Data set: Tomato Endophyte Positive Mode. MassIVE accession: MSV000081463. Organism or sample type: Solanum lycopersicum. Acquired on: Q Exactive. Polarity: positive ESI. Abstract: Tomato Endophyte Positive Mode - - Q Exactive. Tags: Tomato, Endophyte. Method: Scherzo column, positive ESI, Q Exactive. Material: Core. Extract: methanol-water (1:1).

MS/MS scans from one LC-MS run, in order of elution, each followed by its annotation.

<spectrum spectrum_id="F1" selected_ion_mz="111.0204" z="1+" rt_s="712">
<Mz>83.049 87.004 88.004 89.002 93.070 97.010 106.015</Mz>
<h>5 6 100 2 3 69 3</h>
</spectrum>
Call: No annotation.

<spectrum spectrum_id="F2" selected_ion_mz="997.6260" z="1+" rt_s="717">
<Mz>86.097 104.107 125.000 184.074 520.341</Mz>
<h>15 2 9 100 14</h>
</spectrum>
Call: Unassigned.

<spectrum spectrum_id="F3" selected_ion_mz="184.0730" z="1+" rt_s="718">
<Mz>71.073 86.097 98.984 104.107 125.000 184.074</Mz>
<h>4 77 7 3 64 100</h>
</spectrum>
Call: The ion is C5H15NO4P+. Possibly formed in the source.
Peak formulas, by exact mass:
- 184.074 precursor
- 125.000 C2H6O4P+ (C3H9N lost)
- 98.984 H4O4P+ (C5H11N lost)
- 86.097 C5H12N+ (H3PO4 lost)

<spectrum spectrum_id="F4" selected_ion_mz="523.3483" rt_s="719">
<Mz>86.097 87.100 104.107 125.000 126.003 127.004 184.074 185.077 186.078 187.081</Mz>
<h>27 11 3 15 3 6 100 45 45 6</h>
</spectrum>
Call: No annotation.

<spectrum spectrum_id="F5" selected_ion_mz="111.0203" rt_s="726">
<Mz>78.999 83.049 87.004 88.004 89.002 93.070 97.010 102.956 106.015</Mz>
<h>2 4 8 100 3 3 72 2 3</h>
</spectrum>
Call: No confident match or formula.

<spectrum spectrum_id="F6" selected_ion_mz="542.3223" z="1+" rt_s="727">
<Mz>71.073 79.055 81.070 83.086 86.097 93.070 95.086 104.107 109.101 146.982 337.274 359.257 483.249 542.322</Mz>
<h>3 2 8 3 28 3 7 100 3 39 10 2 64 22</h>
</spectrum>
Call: Ion C26H50NNaO7P+, likely [M+Na]+ of C26H50NO7P; structure open.
Peak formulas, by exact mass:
- 542.322 precursor
- 483.249 C23H41NaO7P+ (C3H9N lost)
- 337.274 C21H37O3+
- 146.982 C2H5NaO4P+
- 104.107 C5H14NO+
- 95.086 C7H11+
- 86.097 C5H12N+
- 81.070 C6H9+

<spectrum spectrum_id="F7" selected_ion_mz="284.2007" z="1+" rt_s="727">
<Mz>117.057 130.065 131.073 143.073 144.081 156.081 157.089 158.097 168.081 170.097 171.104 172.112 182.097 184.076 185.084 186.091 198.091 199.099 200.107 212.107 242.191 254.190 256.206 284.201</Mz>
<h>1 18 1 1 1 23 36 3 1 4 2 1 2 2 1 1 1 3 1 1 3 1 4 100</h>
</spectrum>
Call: Ion C19H26NO+, likely [M+H]+ of C19H25NO; structure open.
Peak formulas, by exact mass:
- 284.201 precursor
- 256.206 C18H26N+ (CO lost)
- 242.191 C17H24N+ (C2H2O lost)
- 184.076 C12H10NO+
- 182.097 C13H12N+
- 170.097 C12H12N+
- 158.097 C11H12N+
- 157.089 C11H11N+•
- 156.081 C11H10N+
- 130.065 C9H8N+

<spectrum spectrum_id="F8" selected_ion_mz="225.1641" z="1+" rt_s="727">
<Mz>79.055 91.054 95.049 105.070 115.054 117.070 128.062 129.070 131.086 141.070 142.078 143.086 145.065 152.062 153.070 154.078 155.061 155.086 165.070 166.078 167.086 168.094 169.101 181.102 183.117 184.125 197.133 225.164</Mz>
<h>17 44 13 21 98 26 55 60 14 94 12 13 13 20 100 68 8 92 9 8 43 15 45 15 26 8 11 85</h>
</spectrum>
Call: The ion is C17H21+.
Peak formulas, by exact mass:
- 225.164 precursor
- 197.133 C15H17+ (C2H4 lost)
- 183.117 C14H15+ (C3H6 lost)
- 181.102 C14H13+ (C3H8 lost)
- 169.101 C13H13+ (C4H8 lost)
- 168.094 C13H12+•
- 167.086 C13H11+ (C4H10 lost)
- 155.086 C12H11+ (C5H10 lost)
- 154.078 C12H10+•
- 153.070 C12H9+ (C5H12 lost)
- 143.086 C11H11+ (C6H10 lost)
- 142.078 C11H10+•
- 141.070 C11H9+ (C6H12 lost)
- 131.086 C10H11+ (C7H10 lost)
- 129.070 C10H9+ (C7H12 lost)
- 128.062 C10H8+•
- 117.070 C9H9+
- 115.054 C9H7+
- 105.070 C8H9+
- 91.054 C7H7+
- 79.055 C6H7+

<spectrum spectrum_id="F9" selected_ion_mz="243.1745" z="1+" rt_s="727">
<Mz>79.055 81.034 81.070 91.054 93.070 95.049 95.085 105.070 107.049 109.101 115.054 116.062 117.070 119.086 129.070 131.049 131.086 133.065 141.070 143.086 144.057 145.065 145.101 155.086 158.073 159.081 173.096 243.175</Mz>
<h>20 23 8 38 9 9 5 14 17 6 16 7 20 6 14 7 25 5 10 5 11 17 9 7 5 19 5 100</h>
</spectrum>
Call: The ion is C17H23O+.
Peak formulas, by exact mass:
- 243.175 precursor
- 173.096 C12H13O+ (C5H10 lost)
- 159.081 C11H11O+ (C6H12 lost)
- 158.073 C11H10O+•
- 155.086 C12H11+ (C5H12O lost)
- 145.101 C11H13+ (C6H10O lost)
- 145.065 C10H9O+ (C7H14 lost)
- 144.057 C10H8O+•
- 143.086 C11H11+
- 141.070 C11H9+
- 133.065 C9H9O+
- 131.086 C10H11+
- 131.049 C9H7O+
- 129.070 C10H9+
- 119.086 C9H11+
- 117.070 C9H9+
- 116.062 C9H8+•
- 115.054 C9H7+
- 109.101 C8H13+
- 107.049 C7H7O+
- 105.070 C8H9+
- 95.085 C7H11+
- 95.049 C6H7O+
- 93.070 C7H9+
- 91.054 C7H7+
- 81.070 C6H9+
- 81.034 C5H5O+
- 79.055 C6H7+

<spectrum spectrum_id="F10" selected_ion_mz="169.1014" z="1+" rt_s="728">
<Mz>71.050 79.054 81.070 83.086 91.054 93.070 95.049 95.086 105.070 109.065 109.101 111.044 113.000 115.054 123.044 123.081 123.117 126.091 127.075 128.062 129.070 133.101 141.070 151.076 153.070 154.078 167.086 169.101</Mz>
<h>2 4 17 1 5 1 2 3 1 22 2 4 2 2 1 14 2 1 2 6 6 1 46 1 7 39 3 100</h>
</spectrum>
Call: The ion is C13H13+.
Peak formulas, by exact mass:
- 169.101 precursor
- 154.078 C12H10+•
- 153.070 C12H9+ (CH4 lost)
- 141.070 C11H9+ (C2H4 lost)
- 129.070 C10H9+ (C3H4 lost)
- 128.062 C10H8+•
- 91.054 C7H7+ (C6H6 lost)
- 81.070 C6H9+ (C7H4 lost)
- 79.054 C6H7+ (C7H6 lost)

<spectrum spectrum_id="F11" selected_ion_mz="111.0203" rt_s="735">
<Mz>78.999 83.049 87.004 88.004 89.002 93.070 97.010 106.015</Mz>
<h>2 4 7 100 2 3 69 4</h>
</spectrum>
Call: No confident match or formula.

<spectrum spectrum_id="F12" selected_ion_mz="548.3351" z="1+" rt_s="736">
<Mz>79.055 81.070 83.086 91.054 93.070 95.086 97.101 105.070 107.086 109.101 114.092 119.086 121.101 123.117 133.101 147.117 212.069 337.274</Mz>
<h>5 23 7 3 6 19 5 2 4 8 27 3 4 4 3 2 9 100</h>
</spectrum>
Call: Ion C27H51NO8P+, likely [M+H]+ of C27H50NO8P; structure open.
Peak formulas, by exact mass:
- 337.274 C21H37O3+
- 212.069 C6H15NO5P+
- 123.117 C9H15+
- 114.092 C6H12NO+
- 109.101 C8H13+
- 97.101 C7H13+
- 95.086 C7H11+
- 93.070 C7H9+
- 83.086 C6H11+
- 81.070 C6H9+
- 79.055 C6H7+
Chance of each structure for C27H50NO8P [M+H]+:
- CCCCCC=CCC=CCCCCCCCC(=O)OCC(O)COP(=O)(O)OCCNC(=O)CCC 0.47
- none of these 0.53

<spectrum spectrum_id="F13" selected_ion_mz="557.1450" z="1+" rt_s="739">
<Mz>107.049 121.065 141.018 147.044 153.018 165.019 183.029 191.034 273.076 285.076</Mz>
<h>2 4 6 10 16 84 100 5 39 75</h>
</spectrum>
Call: The ion is C31H25O10+.
Peak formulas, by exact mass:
- 285.076 C16H13O5+
- 273.076 C15H13O5+
- 191.034 C10H7O4+
- 183.029 C8H7O5+
- 165.019 C8H5O4+
- 153.018 C7H5O4+
- 147.044 C9H7O2+
- 141.018 C6H5O4+
- 121.065 C8H9O+

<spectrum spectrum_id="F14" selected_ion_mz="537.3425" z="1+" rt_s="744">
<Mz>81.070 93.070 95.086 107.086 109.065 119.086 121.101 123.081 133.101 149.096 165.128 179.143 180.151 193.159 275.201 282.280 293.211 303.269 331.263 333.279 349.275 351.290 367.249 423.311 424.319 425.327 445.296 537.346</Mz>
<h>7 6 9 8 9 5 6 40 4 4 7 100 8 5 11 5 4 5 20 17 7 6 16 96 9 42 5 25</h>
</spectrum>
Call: The ion is C30H49O8+.
Peak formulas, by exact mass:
- 537.346 precursor
- 445.296 C27H41O5+ (C3H8O3 lost)
- 425.327 C25H45O5+
- 423.311 C25H43O5+
- 367.249 C21H35O5+
- 351.290 C22H39O3+
- 349.275 C22H37O3+
- 333.279 C22H37O2+
- 331.263 C22H35O2+
- 303.269 C21H35O+
- 293.211 C18H29O3+
- 275.201 C18H27O2+
- 193.159 C13H21O+
- 179.143 C12H19O+
- 165.128 C11H17O+
- 133.101 C10H13+
- 123.081 C8H11O+
- 121.101 C9H13+
- 119.086 C9H11+
- 109.065 C7H9O+
- 107.086 C8H11+
- 95.086 C7H11+
- 93.070 C7H9+
- 81.070 C6H9+

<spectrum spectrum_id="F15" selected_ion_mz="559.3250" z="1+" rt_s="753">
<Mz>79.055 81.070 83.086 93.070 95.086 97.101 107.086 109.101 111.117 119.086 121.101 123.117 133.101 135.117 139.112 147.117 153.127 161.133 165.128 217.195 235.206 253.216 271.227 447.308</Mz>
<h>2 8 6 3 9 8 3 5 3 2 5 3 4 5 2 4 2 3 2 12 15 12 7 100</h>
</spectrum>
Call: The ion is C30H48NaO8+. This ion alone may not settle the call.
Peak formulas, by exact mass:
- 447.308 C25H44NaO5+
- 271.227 C16H31O3+
- 253.216 C16H29O2+
- 235.206 C16H27O+
- 217.195 C16H25+
- 135.117 C10H15+
- 121.101 C9H13+
- 109.101 C8H13+
- 97.101 C7H13+
- 95.086 C7H11+
- 83.086 C6H11+
- 81.070 C6H9+

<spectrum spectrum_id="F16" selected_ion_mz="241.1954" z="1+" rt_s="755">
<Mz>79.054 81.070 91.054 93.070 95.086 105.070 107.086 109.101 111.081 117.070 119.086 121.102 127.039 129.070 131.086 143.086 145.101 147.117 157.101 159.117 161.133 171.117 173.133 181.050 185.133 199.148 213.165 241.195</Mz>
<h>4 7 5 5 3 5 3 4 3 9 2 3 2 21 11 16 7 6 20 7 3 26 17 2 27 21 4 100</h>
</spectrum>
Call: The ion is C18H25+.
Peak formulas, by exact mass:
- 241.195 precursor
- 213.165 C16H21+ (C2H4 lost)
- 199.148 C15H19+ (C3H6 lost)
- 185.133 C14H17+ (C4H8 lost)
- 173.133 C13H17+ (C5H8 lost)
- 171.117 C13H15+ (C5H10 lost)
- 161.133 C12H17+ (C6H8 lost)
- 159.117 C12H15+ (C6H10 lost)
- 157.101 C12H13+ (C6H12 lost)
- 147.117 C11H15+ (C7H10 lost)
- 145.101 C11H13+ (C7H12 lost)
- 143.086 C11H11+ (C7H14 lost)
- 131.086 C10H11+
- 129.070 C10H9+
- 121.102 C9H13+
- 119.086 C9H11+
- 117.070 C9H9+
- 109.101 C8H13+
- 107.086 C8H11+
- 105.070 C8H9+
- 95.086 C7H11+
- 93.070 C7H9+
- 91.054 C7H7+
- 81.070 C6H9+
- 79.054 C6H7+

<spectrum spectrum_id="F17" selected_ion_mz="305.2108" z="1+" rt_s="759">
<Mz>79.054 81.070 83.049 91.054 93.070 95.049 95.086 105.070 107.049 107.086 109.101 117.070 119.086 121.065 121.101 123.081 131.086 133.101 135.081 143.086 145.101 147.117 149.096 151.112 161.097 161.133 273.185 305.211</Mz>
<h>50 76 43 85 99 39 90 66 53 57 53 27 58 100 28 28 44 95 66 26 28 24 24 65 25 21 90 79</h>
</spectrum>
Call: The ion is C19H29O3+.
Peak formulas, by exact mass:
- 305.211 precursor
- 273.185 C18H25O2+ (CH4O lost)
- 161.133 C12H17+
- 161.097 C11H13O+
- 151.112 C10H15O+
- 149.096 C10H13O+
- 147.117 C11H15+
- 145.101 C11H13+
- 143.086 C11H11+
- 135.081 C9H11O+
- 133.101 C10H13+
- 131.086 C10H11+
- 123.081 C8H11O+
- 121.101 C9H13+
- 121.065 C8H9O+
- 119.086 C9H11+
- 117.070 C9H9+
- 109.101 C8H13+
- 107.086 C8H11+
- 107.049 C7H7O+
- 105.070 C8H9+
- 95.086 C7H11+
- 95.049 C6H7O+
- 93.070 C7H9+
- 91.054 C7H7+
- 83.049 C5H7O+
- 81.070 C6H9+
- 79.054 C6H7+

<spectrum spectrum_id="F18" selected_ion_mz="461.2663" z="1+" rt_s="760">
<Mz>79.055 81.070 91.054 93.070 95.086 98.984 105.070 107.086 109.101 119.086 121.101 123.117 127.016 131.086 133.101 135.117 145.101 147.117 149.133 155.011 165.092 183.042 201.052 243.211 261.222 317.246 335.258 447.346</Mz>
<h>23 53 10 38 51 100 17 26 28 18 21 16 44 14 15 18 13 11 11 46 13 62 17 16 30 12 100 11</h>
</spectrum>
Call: Ion C23H42O7P+, likely [M+H]+ of C23H41O7P; structure open.
Peak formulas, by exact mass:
- 335.258 C21H35O3+
- 261.222 C18H29O+
- 243.211 C18H27+
- 201.052 C5H14O6P+
- 183.042 C5H12O5P+
- 165.092 C10H13O2+
- 155.011 C3H8O5P+
- 149.133 C11H17+
- 147.117 C11H15+
- 145.101 C11H13+
- 135.117 C10H15+
- 133.101 C10H13+
- 131.086 C10H11+
- 127.016 C2H8O4P+
- 123.117 C9H15+
- 121.101 C9H13+
- 119.086 C9H11+
- 109.101 C8H13+
- 107.086 C8H11+
- 105.070 C8H9+
- 98.984 H4O4P+
- 95.086 C7H11+
- 93.070 C7H9+
- 91.054 C7H7+
- 81.070 C6H9+
- 79.055 C6H7+
Chance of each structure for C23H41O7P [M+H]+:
- CCC=CCC=CCC=CCCCCCCCC(=O)OCC(O)COP(=O)(O)OCC 0.43
- CCC=CCC=CCC=CCCCCCCCC(=O)OC(CO)COP(=O)(O)OCC (in silico) 0.04
- none of these 0.53

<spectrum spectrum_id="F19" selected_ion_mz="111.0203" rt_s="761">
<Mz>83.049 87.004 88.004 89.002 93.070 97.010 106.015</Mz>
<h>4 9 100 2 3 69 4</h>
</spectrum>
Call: Unassigned.

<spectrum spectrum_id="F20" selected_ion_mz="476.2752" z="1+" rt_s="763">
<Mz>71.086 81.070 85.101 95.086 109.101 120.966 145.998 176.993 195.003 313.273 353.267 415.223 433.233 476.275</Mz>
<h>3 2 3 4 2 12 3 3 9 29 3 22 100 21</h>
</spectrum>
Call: Lipid LPE 16:0 (C21H44NO7P, [M+Na]+), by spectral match. The spectrum gives chain length, not branching or attachment site.
Peak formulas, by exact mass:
- 476.275 precursor
- 433.233 C19H39NaO7P+ (C2H5N lost)
- 415.223 C19H37NaO6P+ (C2H7NO lost)
- 353.267 C19H38NaO4+
- 313.273 C19H37O3+
- 195.003 C3H9NaO6P+
- 176.993 C3H7NaO5P+
- 145.998 C2H6NNaO3P+
- 109.101 C8H13+
- 95.086 C7H11+
- 85.101 C6H13+
- 81.070 C6H9+
- 71.086 C5H11+

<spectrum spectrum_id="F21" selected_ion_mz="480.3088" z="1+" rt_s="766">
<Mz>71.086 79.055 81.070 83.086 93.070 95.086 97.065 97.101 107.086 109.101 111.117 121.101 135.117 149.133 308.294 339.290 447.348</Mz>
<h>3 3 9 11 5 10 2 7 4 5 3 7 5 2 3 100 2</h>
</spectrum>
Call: Level 3: LPE 18:1 | C23H46NO7P | [M+H]+.
Peak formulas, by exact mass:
- 339.290 C21H39O3+
- 135.117 C10H15+
- 121.101 C9H13+
- 109.101 C8H13+
- 97.101 C7H13+
- 95.086 C7H11+
- 93.070 C7H9+
- 83.086 C6H11+
- 81.070 C6H9+

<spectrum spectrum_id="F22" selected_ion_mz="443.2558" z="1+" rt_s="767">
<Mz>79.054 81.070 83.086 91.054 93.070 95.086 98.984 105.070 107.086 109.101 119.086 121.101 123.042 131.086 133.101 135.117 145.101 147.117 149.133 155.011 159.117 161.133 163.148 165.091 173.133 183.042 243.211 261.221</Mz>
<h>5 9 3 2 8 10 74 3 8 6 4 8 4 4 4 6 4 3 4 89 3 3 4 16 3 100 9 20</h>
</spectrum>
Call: The ion is C23H40O6P+. This ion alone may not settle the call.
Peak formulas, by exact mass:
- 261.221 C18H29O+
- 243.211 C18H27+
- 183.042 C5H12O5P+
- 165.091 C10H13O2+
- 155.011 C3H8O5P+
- 135.117 C10H15+
- 121.101 C9H13+
- 109.101 C8H13+
- 107.086 C8H11+
- 98.984 H4O4P+
- 95.086 C7H11+
- 93.070 C7H9+
- 81.070 C6H9+
- 79.054 C6H7+
